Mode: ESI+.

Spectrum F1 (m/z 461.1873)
[443.178 22] [C18H27N4O9+ loss of H2O]
[296.126 19]
[259.093 32] [C10H15N2O6+]
[217.083 38] [C8H13N2O5+]
[185.092 30] [C8H13N2O3+]
[167.082 24] [C8H11N2O2+]
[157.098 26] [C7H13N2O2+]
[148.061 13] [C5H10NO4+]
[85.029 13] [C4H5O2+]
[70.066 100] [C4H8N+]
C18H29N4O10+; most likely C18H28N4O10 as [M+H]+. No structure assigned. Estimated probability 0.98. It comes off at 3.1 min.

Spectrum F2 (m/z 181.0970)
[181.097 100] [C9H13N2O2+ (precursor)]
[164.071 36] [C9H10NO2+ loss of NH3]
[163.018 20]
[154.087 17] [C8H12NO2+ loss of HCN]
[136.076 18] [C8H10NO+ loss of CH3NO]
[135.046 14] [C8H7O2+ loss of CH6N2]
[123.092 79] [C7H11N2+ loss of C2H2O2]
[96.045 17] [C5H6NO+ loss of C4H7NO]
[71.050 18] [C4H7O+]
[59.050 28] [C3H7O+]
Composition C9H13N2O2+; not identified further. Estimated probability 0.97. It comes off at 3.2 min.

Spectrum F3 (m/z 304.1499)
[304.146 17]
[232.040 17]
[227.103 15] [C10H15N2O4+ loss of C2H7NO2]
[205.082 35] [C7H13N2O5+ loss of C5H9NO]
[171.113 28] [C8H15N2O2+]
[143.118 59] [C7H15N2O+]
[142.050 14] [C6H8NO3+]
[134.045 15] [C4H8NO4+]
[72.082 100] [C4H10N+]
[70.066 23] [C4H8N+]
C12H22N3O6+; most likely C12H21N3O6 as [M+H]+. No structure assigned. Estimated probability 0.96. It comes off at 3.2 min.

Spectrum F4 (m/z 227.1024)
[227.104 87] [C10H15N2O4+ (precursor)]
[209.093 25] [C10H13N2O3+ loss of H2O]
[181.097 20] [C9H13N2O2+ loss of CH2O2]
[181.060 22]
[153.066 22] [C7H9N2O2+ loss of C3H6O2]
[116.071 100] [C5H10NO2+]
[88.040 77] [C3H6NO2+]
[84.045 77] [C4H6NO+]
[73.029 25] [C3H5O2+]
[70.066 44] [C4H8N+]
Composition C10H15N2O4+; not identified further. Class: Carboxylic acids and derivatives. Estimated probability 0.99. It comes off at 3.2 min.

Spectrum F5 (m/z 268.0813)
[268.082 8] [C12H14NO6+ (precursor)]
[222.077 67] [C11H12NO4+ loss of CH2O2]
[176.071 7] [C10H10NO2+ loss of C2H4O4]
[162.092 7] [C10H12NO+]
[84.082 6] [C5H10N+]
[70.066 100] [C4H8N+]
Composition C12H14NO6+; not identified further. Estimated probability 0.97. It comes off at 3.2 min.

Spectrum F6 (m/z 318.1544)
[318.157 100] [C14H24NO7+ (precursor)]
[300.145 66] [C14H22NO6+ loss of H2O]
[282.134 8] [C14H20NO5+ loss of 2 H2O]
[253.119 14]
[244.119 15] [C11H18NO5+ loss of C3H6O2]
[240.124 17] [C12H18NO4+ loss of C2H6O3]
[226.108 9] [C11H16NO4+ loss of C3H8O3]
[198.113 13] [C10H16NO3+]
[144.102 7] [C7H14NO2+]
[72.082 11] [C4H10N+]
C14H24NO7+; most likely C14H23NO7 as [M+H]+. No structure assigned. Estimated probability 0.82. It comes off at 3.2 min.

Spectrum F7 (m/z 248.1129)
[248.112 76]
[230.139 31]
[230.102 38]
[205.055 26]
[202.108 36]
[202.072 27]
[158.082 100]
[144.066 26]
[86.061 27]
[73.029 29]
No confident match or formula. It comes off at 3.2 min.

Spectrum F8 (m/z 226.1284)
[208.061 18]
[180.066 34]
[145.050 32] [C6H9O4+ loss of C2H11NO2]
[130.050 93]
[127.039 16] [C6H7O3+ loss of C2H13NO3]
[116.071 22]
[97.029 100] [C5H5O2+]
[88.040 20]
[85.029 50] [C4H5O2+]
[84.045 37]
Composition C8H20NO6+; not identified further. Estimated probability 0.98. It comes off at 3.2 min.

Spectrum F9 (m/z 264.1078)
[264.110 31] [C10H18NO7+ (precursor)]
[246.135 12]
[246.100 10]
[228.124 15]
[168.066 64] [C8H10NO3+ loss of C2H8O4]
[158.082 10] [C7H12NO3+]
[126.056 100] [C6H8NO2+]
[108.045 11] [C6H6NO+]
[97.029 15] [C5H5O2+]
[84.045 24] [C4H6NO+]
C10H18NO7+; most likely C10H17NO7 as [M+H]+. No structure assigned. Estimated probability 0.91. It comes off at 3.2 min.

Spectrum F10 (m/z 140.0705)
[140.071 69] [C7H10NO2+ (precursor)]
[122.061 100] [C7H8NO+ loss of H2O]
[122.024 12]
[116.965 6]
[112.076 12] [C6H10NO+ loss of CO]
[112.040 25] [C5H6NO2+ loss of C2H4]
[110.049 4]
[98.061 6] [C5H8NO+ loss of C2H2O]
[94.066 16] [C6H8N+ loss of CH2O2]
[84.081 4]
Composition C7H10NO2+; not identified further. Estimated probability 1.00. It comes off at 3.2 min.

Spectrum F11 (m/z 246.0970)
[246.098 23] [C10H16NO6+ (precursor)]
[228.087 23] [C10H14NO5+ loss of H2O]
[223.040 12]
[200.093 22] [C9H14NO4+ loss of CH2O2]
[168.066 59] [C8H10NO3+ loss of C2H6O3]
[138.055 22] [C7H8NO2+]
[126.055 100] [C6H8NO2+]
[108.045 12] [C6H6NO+]
[84.045 38] [C4H6NO+]
[81.034 15] [C5H5O+]
Composition C10H16NO6+; not identified further. Estimated probability 1.00. It comes off at 3.2 min.

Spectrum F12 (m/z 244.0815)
[244.082 24] [C10H14NO6+ (precursor)]
[227.104 15]
[226.072 55] [C10H12NO5+ loss of H2O]
[198.113 15]
[180.066 37] [C9H10NO3+ loss of CH2O2 + H2O]
[130.050 100] [C5H8NO3+]
[97.029 48] [C5H5O2+]
[88.040 17] [C3H6NO2+]
[84.045 28] [C4H6NO+]
[70.066 16] [C4H8N+]
C10H14NO6+; most likely C10H13NO6 as [M+H]+. No structure assigned. Class: Carboxylic acids and derivatives. Estimated probability 0.98. It comes off at 3.2 min.

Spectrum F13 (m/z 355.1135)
[355.117 46] [C15H19N2O8+ (precursor)]
[337.144 40]
[259.093 53] [C10H15N2O6+ loss of C5H4O2]
[241.082 77] [C10H13N2O5+]
[180.102 67] [C10H14NO2+]
[148.061 40] [C5H10NO4+]
[130.050 52] [C5H8NO3+]
[97.029 55] [C5H5O2+]
[84.045 100] [C4H6NO+]
[70.066 44] [C4H8N+]
Formula only (level 4): C15H18N2O8, [M+H]+. It comes off at 3.2 min.

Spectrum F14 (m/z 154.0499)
[154.050 100] [C7H8NO3+ (precursor)]
[136.076 9]
[136.040 9] [C7H6NO2+ loss of H2O]
[126.092 2]
[126.055 24] [C6H8NO2+ loss of CO]
[113.964 2]
[111.039 1]
[110.013 1]
[108.081 2]
[108.045 3] [C6H6NO+ loss of CH2O2]
C7H8NO3+; most likely C7H7NO3 as [M+H]+. No structure assigned. Estimated probability 0.95. It comes off at 3.3 min.
Candidates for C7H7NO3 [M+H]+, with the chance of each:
5-Aminosalicylic acid, Nc1ccc(O)c(C(=O)O)c1 0.21
3-Hydroxyanthranilic acid, Nc1c(O)cccc1C(=O)O 0.05
not listed 0.74

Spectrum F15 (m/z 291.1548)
[274.129 16] [C12H20NO6+ loss of NH3]
[229.098 16]
[172.061 20] [C7H10NO4+]
[144.102 100] [C7H14NO2+]
[130.087 15] [C6H12NO2+]
[130.050 54] [C5H8NO3+]
[127.040 25] [C6H7O3+]
[97.029 17] [C5H5O2+]
[84.081 12] [C5H10N+]
[84.045 37] [C4H6NO+]
Composition C12H23N2O6+; not identified further. Class: Carboxylic acids and derivatives. Estimated probability 0.97. It comes off at 3.3 min.

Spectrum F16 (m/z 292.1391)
[274.130 42] [C12H20NO6+ loss of H2O]
[265.060 80]
[247.050 35]
[219.018 24]
[172.061 40] [C7H10NO4+]
[130.050 100] [C5H8NO3+]
[127.040 50] [C6H7O3+]
[124.076 28] [C7H10NO+]
[97.029 27] [C5H5O2+]
[84.045 61] [C4H6NO+]
Composition C12H22NO7+; not identified further. Estimated probability 0.99. It comes off at 3.3 min.

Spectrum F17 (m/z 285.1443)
[285.146 100] [C13H21N2O5+ (precursor)]
[268.118 12] [C13H18NO5+ loss of NH3]
[268.081 5]
[267.102 4]
[239.103 8] [C11H15N2O4+ loss of C2H6O]
[185.043 4]
[182.082 27] [C9H12NO3+]
[156.077 4]
[153.103 12] [C8H13N2O+]
[123.006 4]
Composition C13H21N2O5+; not identified further. Estimated probability 0.96. It comes off at 3.3 min.

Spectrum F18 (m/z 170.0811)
[170.082 72] [C8H12NO3+ (precursor)]
[152.071 71] [C8H10NO2+ loss of H2O]
[134.060 100] [C8H8NO+ loss of 2 H2O]
[81.034 16] [C5H5O+ loss of C3H7NO2]
Composition C8H12NO3+; not identified further. Class: Pyridines and derivatives. Estimated probability 1.00. It comes off at 3.3 min.

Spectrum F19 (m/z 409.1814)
[373.161 27] [C16H25N2O8+ loss of 2 H2O]
[355.150 21] [C16H23N2O7+ loss of 3 H2O]
[325.140 100] [C15H21N2O6+ loss of CH8O4]
[247.129 11] [C10H19N2O5+]
[226.071 9]
[216.124 14] [C10H18NO4+]
[182.118 7] [C10H16NO2+]
[150.092 14] [C9H12NO+]
[148.061 9] [C5H10NO4+]
[72.082 14] [C4H10N+]
C16H29N2O10+; most likely C16H28N2O10 as [M+H]+. No structure assigned. Class: Carboxylic acids and derivatives. Estimated probability 0.96. It comes off at 3.3 min.
Candidates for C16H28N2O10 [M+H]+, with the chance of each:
N-(1-deoxyfructos-1-yl)-valyl-glutamate, CC(C)C(NCC1(O)OCC(O)C(O)C1O)C(=O)NC(CCC(=O)O)C(=O)O 0.11
N-(1-deoxyfructos-1-yl)-isoleucyl-aspartate, CCC(C)C(NCC1(O)OCC(O)C(O)C1O)C(=O)NC(CC(=O)O)C(=O)O 0.03
CC(C)C(NCC(=O)C(O)C(O)C(O)CO)C(=O)NC(CCC(=O)O)C(=O)O (in silico) 0.03
not listed 0.83

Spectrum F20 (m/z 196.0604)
[196.061 100] [C9H10NO4+ (precursor)]
[178.087 11]
[178.050 5] [C9H8NO3+ loss of H2O]
[168.066 3] [C8H10NO3+ loss of CO]
[152.071 31] [C8H10NO2+ loss of CO2]
[150.092 2]
[150.055 49] [C8H8NO2+ loss of CH2O2]
[136.076 9]
[122.061 2] [C7H8NO+ loss of C2H2O3]
[108.045 10] [C6H6NO+ loss of C3H4O3]
Composition C9H10NO4+; not identified further. Estimated probability 1.00. It comes off at 3.3 min.

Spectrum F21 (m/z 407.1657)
[371.145 27]
[275.124 100] [C11H19N2O6+]
[257.114 13] [C11H17N2O5+]
[245.114 34] [C10H17N2O5+]
[245.065 14]
[239.074 9]
[227.103 12] [C10H15N2O4+]
[130.050 18] [C5H8NO3+]
[97.029 12] [C5H5O2+]
[73.029 20] [C3H5O2+]
C16H27N2O10+; most likely C16H26N2O10 as [M+H]+. No structure assigned. Estimated probability 0.96. It comes off at 3.3 min.

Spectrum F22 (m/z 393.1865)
[393.189 17] [C16H29N2O9+ (precursor)]
[375.178 18] [C16H27N2O8+ loss of H2O]
[231.135 28] [C10H19N2O4+]
[213.124 100] [C10H17N2O3+]
[123.092 7] [C7H11N2+]
[85.029 4] [C4H5O2+]
C16H29N2O9+; most likely C16H28N2O9 as [M+H]+. No structure assigned. Estimated probability 0.84. It comes off at 3.3 min.

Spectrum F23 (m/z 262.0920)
[244.119 34]
[226.072 21] [C10H12NO5+ loss of 2 H2O]
[216.124 43]
[216.087 100] [C9H14NO5+ loss of CH2O2]
[198.077 20] [C9H12NO4+ loss of CH2O2 + H2O]
[170.082 29] [C8H12NO3+ loss of C2H4O4]
[152.071 62] [C8H10NO2+]
[130.050 53] [C5H8NO3+]
[118.050 45] [C4H8NO3+]
[97.029 67] [C5H5O2+]
Composition C10H16NO7+; not identified further. Estimated probability 1.00. It comes off at 3.3 min.

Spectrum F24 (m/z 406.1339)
[274.093 10] [C11H16NO7+]
[256.082 40] [C11H14NO6+]
[238.072 51] [C11H12NO5+]
[226.072 44] [C10H12NO5+]
[142.050 12] [C6H8NO3+]
[130.050 100] [C5H8NO3+]
[127.039 7] [C6H7O3+]
[97.029 38] [C5H5O2+]
[73.029 15] [C3H5O2+]
[70.066 7] [C4H8N+]
Composition C16H24NO11+; not identified further. Estimated probability 0.95. It comes off at 3.3 min.

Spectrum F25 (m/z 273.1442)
[273.145 100] [C12H21N2O5+ (precursor)]
[256.082 14]
[238.072 52]
[226.072 14]
[192.066 18] [C10H10NO3+ loss of C2H11NO2]
[183.113 14] [C9H15N2O2+ loss of C3H6O3]
[142.050 17] [C6H8NO3+]
[130.050 88] [C5H8NO3+]
[97.029 53] [C5H5O2+]
[84.045 9] [C4H6NO+]
Composition C12H21N2O5+; not identified further. Another ion of the same compound would help confirm this. Estimated probability 0.93. It comes off at 3.4 min.

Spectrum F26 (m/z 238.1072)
[238.107 10] [C12H16NO4+ (precursor)]
[210.076 10] [C10H12NO4+ loss of C2H4]
[192.066 100] [C10H10NO3+ loss of C2H6O]
[164.071 31] [C9H10NO2+ loss of C3H6O2]
[154.050 33] [C7H8NO3+ loss of C5H8O]
[142.050 8] [C6H8NO3+ loss of C6H8O]
[109.029 57] [C6H5O2+]
[97.029 12] [C5H5O2+]
[84.045 8] [C4H6NO+]
[81.034 9] [C5H5O+]
C12H16NO4+; most likely C12H15NO4 as [M+H]+. No structure assigned. Estimated probability 0.74. It comes off at 3.4 min.

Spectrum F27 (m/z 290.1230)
[290.126 100] [C12H20NO7+ (precursor)]
[272.113 59] [C12H18NO6+ loss of H2O]
[212.092 20] [C10H14NO4+ loss of C2H6O3]
[194.082 33] [C10H12NO3+ loss of C2H8O4]
[158.045 39] [C6H8NO4+]
[144.102 26] [C7H14NO2+]
[128.071 26] [C6H10NO2+]
[126.055 18] [C6H8NO2+]
[97.029 20] [C5H5O2+]
[85.029 16] [C4H5O2+]
Composition C12H20NO7+; not identified further. Estimated probability 1.00. It comes off at 3.4 min.

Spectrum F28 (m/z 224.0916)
[224.093 100] [C11H14NO4+ (precursor)]
[207.066 3]
[206.082 3] [C11H12NO3+ loss of H2O]
[181.050 4] [C9H9O4+ loss of C2H5N]
[180.102 18] [C10H14NO2+ loss of CO2]
[178.087 84] [C10H12NO2+ loss of CH2O2]
[161.060 9] [C10H9O2+ loss of CH5NO2]
[152.071 5] [C8H10NO2+ loss of C3H4O2]
[109.029 3]
C11H14NO4+; most likely C11H13NO4 as [M+H]+. No structure assigned. Estimated probability 0.94. It comes off at 3.4 min.
Candidates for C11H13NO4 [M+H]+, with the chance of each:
CC1(C(=O)O)NCCc2cc(O)c(O)cc21 0.23
3-(3,4-dihydroxyphenyl)-2-(ethylideneamino)propanoic acid, CC=NC(Cc1ccc(O)c(O)c1)C(=O)O 0.07
CC1NC(C(=O)O)Cc2cc(O)c(O)cc21 0.05
not listed 0.65

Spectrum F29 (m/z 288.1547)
[270.143 20]
[270.114 20]
[256.130 34] [C11H18N3O4+ loss of CH4O]
[242.115 97] [C10H16N3O4+ loss of C2H6O]
[210.096 34]
[192.085 19]
[187.108 22] [C8H15N2O3+]
[171.113 31] [C8H15N2O2+]
[126.055 31] [C6H8NO2+]
[70.066 100] [C4H8N+]
C12H22N3O5+; most likely C12H21N3O5 as [M+H]+. No structure assigned. Estimated probability 0.97. It comes off at 3.4 min.

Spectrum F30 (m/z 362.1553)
[344.172 15]
[344.131 15]
[316.152 26] [C13H22N3O6+ loss of CH2O2]
[201.123 23] [C9H17N2O3+]
[200.092 60] [C9H14NO4+]
[182.082 100] [C9H12NO3+]
[148.051 15] [C7H6N3O+]
[134.045 18] [C4H8NO4+]
[72.082 42] [C4H10N+]
[70.066 15] [C4H8N+]
C14H24N3O8+; most likely C14H23N3O8 as [M+H]+. No structure assigned. Estimated probability 0.96. It comes off at 3.4 min.

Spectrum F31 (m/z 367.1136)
[367.116 11] [C16H19N2O8+ (precursor)]
[305.151 12]
[192.066 100] [C10H10NO3+]
[164.071 12] [C9H10NO2+]
[127.040 12] [C6H7O3+]
[109.029 17] [C6H5O2+]
[95.050 13] [C6H7O+]
[85.029 17] [C4H5O2+]
[84.082 13] [C5H10N+]
[84.045 13] [C4H6NO+]
The ion is best explained as C16H19N2O8+. It comes off at 3.4 min.

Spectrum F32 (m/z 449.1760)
[431.167 38] [C18H27N2O10+ loss of H2O]
[305.136 23] [C12H21N2O7+]
[287.125 73] [C12H19N2O6+]
[269.113 26]
[251.103 17] [C12H15N2O4+]
[216.124 35] [C10H18NO4+]
[209.093 17] [C10H13N2O3+]
[126.056 100] [C6H8NO2+]
[97.029 20] [C5H5O2+]
[85.029 34] [C4H5O2+]
Ion formula probably C18H29N2O11+. Estimated probability 0.82. It comes off at 3.4 min.

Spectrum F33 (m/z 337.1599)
[301.141 24] [C13H21N2O6+ loss of 2 H2O]
[291.135 21]
[283.130 23] [C13H19N2O5+ loss of 3 H2O]
[253.119 100] [C12H17N2O4+ loss of CH8O4]
[175.108 17] [C7H15N2O3+]
[154.050 14] [C7H8NO3+]
[150.092 12] [C9H12NO+]
[84.082 11] [C5H10N+]
[81.034 11] [C5H5O+]
[72.082 25] [C4H10N+]
C13H25N2O8+; most likely C13H24N2O8 as [M+H]+. No structure assigned. Class: Carboxylic acids and derivatives. Estimated probability 0.99. It comes off at 3.4 min.

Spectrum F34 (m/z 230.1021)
[230.104 100] [C10H16NO5+ (precursor)]
[213.124 41]
[212.092 23] [C10H14NO4+ loss of H2O]
[212.056 27]
[143.090 19]
[124.040 43] [C6H6NO2+]
[108.045 43] [C6H6NO+]
[100.076 71] [C5H10NO+]
[86.061 19] [C4H8NO+]
[70.066 19] [C4H8N+]
Composition C10H16NO5+; not identified further. Estimated probability 1.00. It comes off at 3.4 min.

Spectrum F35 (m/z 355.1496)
[355.151 100] [C16H23N2O7+ (precursor)]
[338.125 23] [C16H20NO7+ loss of NH3]
[337.143 11]
[337.102 10]
[241.083 10] [C10H13N2O5+]
[195.077 16] [C9H11N2O3+]
[97.029 12] [C5H5O2+]
[84.082 10] [C5H10N+]
[84.045 18] [C4H6NO+]
[70.066 14] [C4H8N+]
C16H23N2O7+; most likely C16H22N2O7 as [M+H]+. No structure assigned. Estimated probability 0.74. It comes off at 3.5 min.

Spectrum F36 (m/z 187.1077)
[187.108 32] [C8H15N2O3+ (precursor)]
[142.123 15]
[109.029 3]
[81.034 4] [C5H5O+]
[70.066 100] [C4H8N+]
C8H15N2O3+; most likely C8H14N2O3 as [M+H]+. No structure assigned. Class: Carboxylic acids and derivatives. Estimated probability 0.91. It comes off at 3.5 min.
Candidates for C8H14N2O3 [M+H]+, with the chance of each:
Alanyl-proline, CC(N)C(=O)N1CCCC1C(=O)O 0.17
Methyl prolylglycinate, COC(=O)CNC(=O)C1CCCN1 0.09
not listed 0.74

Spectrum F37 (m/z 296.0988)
[296.102 50] [C11H14N5O5+ (precursor)]
[278.102 4]
[179.082 15] [C9H11N2O2+]
[179.014 3]
[152.057 100] [C5H6N5O+]
[136.076 22] [C8H10NO+]
[136.040 3]
[117.055 17] [C5H9O3+]
[99.045 7] [C5H7O2+]
[70.066 4] [C4H8N+]
C11H14N5O5+; most likely C11H13N5O5 as [M+H]+. No structure assigned. Estimated probability 0.84. It comes off at 3.5 min.

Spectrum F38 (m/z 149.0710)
[149.072 10] [C8H9N2O+ (precursor)]
[126.055 11]
[108.045 100] [C6H6NO+ loss of C2H3N]
Composition C8H9N2O+; not identified further. Estimated probability 1.00. It comes off at 3.5 min.

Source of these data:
Source given for the study: cereal vinegar sediment (food)
Acquired on: Q Exactive HF-X
Preparation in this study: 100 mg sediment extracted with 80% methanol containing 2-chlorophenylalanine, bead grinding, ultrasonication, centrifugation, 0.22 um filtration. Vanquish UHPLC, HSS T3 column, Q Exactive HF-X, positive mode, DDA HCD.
Method: positive mode, HSS T3, Q Exactive HF-X
Material: cereal vinegar sediment
Extract: 80% methanol
Data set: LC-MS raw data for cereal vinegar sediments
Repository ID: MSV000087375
